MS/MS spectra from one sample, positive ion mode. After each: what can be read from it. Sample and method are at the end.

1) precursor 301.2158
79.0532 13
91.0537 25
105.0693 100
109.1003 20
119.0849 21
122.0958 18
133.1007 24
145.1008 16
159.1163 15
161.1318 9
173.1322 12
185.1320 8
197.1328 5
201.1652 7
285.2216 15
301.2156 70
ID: The ion is C20H29O2+. Estimated probability 0.99. Retention 836 s.
Peaks:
- 301.2156 precursor
- 197.1328 C15H17+
- 185.1320 C14H17+
- 173.1322 C13H17+
- 161.1318 C12H17+
- 159.1163 C12H15+
- 145.1008 C11H13+
- 133.1007 C10H13+
- 119.0849 C9H11+
- 109.1003 C8H13+
- 105.0693 C8H9+
- 91.0537 C7H7+
- 79.0532 C6H7+

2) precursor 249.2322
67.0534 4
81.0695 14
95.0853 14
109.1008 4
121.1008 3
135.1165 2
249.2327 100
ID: The ion is C16H29N2+. Estimated probability 0.99. Retention 838 s.
Peaks:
- 249.2327 precursor
- 135.1165 C10H15+
- 121.1008 C9H13+
- 109.1008 C8H13+
- 95.0853 C7H11+
- 81.0695 C6H9+
- 67.0534 C5H7+

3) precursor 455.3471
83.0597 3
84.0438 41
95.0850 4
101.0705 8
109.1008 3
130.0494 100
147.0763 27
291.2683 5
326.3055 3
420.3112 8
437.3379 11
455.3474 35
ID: C25H47N2O5+; most likely C25H46N2O5 as [M+H]+. No structure assigned. Class: Carboxylic acids and derivatives. Estimated probability 0.90. Retention 840 s.
Peaks:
- 455.3474 precursor
- 437.3379 C25H45N2O4+
- 420.3112 C25H42NO4+
- 291.2683 C20H35O+
- 147.0763 C5H11N2O3+
- 130.0494 C5H8NO3+
- 101.0705 C4H9N2O+
- 95.0850 C7H11+
- 84.0438 C4H6NO+

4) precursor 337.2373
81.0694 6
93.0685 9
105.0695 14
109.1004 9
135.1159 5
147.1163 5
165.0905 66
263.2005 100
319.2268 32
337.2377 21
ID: The ion is C20H33O4+. Estimated probability 1.00. Retention 842 s.
Peaks:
- 337.2377 precursor
- 319.2268 C20H31O3+
- 263.2005 C17H27O2+
- 165.0905 C10H13O2+
- 147.1163 C11H15+
- 135.1159 C10H15+
- 109.1004 C8H13+
- 105.0695 C8H9+
- 81.0694 C6H9+

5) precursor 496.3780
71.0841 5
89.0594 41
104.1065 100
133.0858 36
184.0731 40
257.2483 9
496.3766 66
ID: The ion is C25H55NO6P+. Class: Glycerophospholipids. Estimated probability 0.99. Retention 845 s.
Peaks:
- 496.3766 precursor
- 184.0731 C5H15NO4P+
- 104.1065 C5H14NO+

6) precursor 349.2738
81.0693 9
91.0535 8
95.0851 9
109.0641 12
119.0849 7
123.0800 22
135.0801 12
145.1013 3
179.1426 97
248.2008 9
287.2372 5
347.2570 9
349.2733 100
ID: C22H37O3+; most likely C22H36O3 as [M+H]+. No structure assigned. Estimated probability 0.90. Retention 845 s.
Peaks:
- 349.2733 precursor
- 287.2372 C20H31O+
- 179.1426 C12H19O+
- 135.0801 C9H11O+
- 123.0800 C8H11O+
- 119.0849 C9H11+
- 109.0641 C7H9O+
- 95.0851 C7H11+
- 91.0535 C7H7+
- 81.0693 C6H9+
Candidates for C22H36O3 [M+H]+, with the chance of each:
- 50% 12,15-Epoxy-13,14-dimethyleicosa-10,12,14-trienoic acid, CCCCCc1oc(C=CCCCCCCCCC(=O)O)c(C)c1C
- 4% 10-(4-octylfuran-3-yl)dec-8-enoic acid, CCCCCCCCc1cocc1CC=CCCCCCCC(=O)O
- 46% something else

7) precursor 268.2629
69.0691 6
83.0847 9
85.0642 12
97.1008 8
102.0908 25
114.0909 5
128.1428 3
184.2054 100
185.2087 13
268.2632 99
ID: C17H34NO+; most likely C17H33NO as [M+H]+. No structure assigned. Estimated probability 0.79. Retention 850 s.
Peaks:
- 268.2632 precursor
- 184.2054 C12H26N+
- 114.0909 C6H12NO+
- 102.0908 C5H12NO+
- 97.1008 C7H13+
- 85.0642 C5H9O+
- 83.0847 C6H11+
- 69.0691 C5H9+

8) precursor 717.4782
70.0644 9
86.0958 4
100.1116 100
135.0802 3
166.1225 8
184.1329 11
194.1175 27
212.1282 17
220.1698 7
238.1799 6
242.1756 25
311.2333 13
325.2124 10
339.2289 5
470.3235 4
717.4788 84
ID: C39H65N4O8+; most likely C39H64N4O8 as [M+H]+. No structure assigned. Class: Peptidomimetics. Estimated probability 0.94. Retention 860 s.
Peaks:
- 717.4788 precursor
- 325.2124 C17H29N2O4+
- 311.2333 C17H31N2O3+
- 238.1799 C14H24NO2+
- 220.1698 C14H22NO+
- 212.1282 C11H18NO3+
- 194.1175 C11H16NO2+
- 184.1329 C10H18NO2+
- 166.1225 C10H16NO+
- 100.1116 C6H14N+
- 86.0958 C5H12N+
- 70.0644 C4H8N+
Candidates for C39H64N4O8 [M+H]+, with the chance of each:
- 28% Veraguamide E, C#CCCCC1OC(=O)C(C(C)C)N(C)C(=O)C2CCCN2C(=O)C(C(C)CC)OC(=O)C(C(C)CC)N(C)C(=O)C(C(C)CC)NC(=O)C1C
- 5% C#CCCCC1OC(=O)C(C(C)CC)NC(=O)C2CCCN2C(=O)C(C(C)CC)OC(=O)C(C(C)CC)N(C)C(=O)C(C(C)CC)NC(=O)C1C (in silico)
- 4% C#CCCCC1OC(=O)C(C(C)CC)N(C)C(=O)C2CCCN2C(=O)C(C(C)CC)OC(=O)C(C(C)CC)N(C)C(=O)C(C(C)C)NC(=O)C1C
- 63% something else

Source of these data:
Source: Dichothrix
Instrument: impact II
Preparation in this study: Organic extracts (MeOH; BuOH and EtOAc fractions of Dichothrix) analyzed by LC-MS/MS on a Bruker impact II.
Extract: ethyl acetate
Title: Sea Urchin Feeding studies
Repository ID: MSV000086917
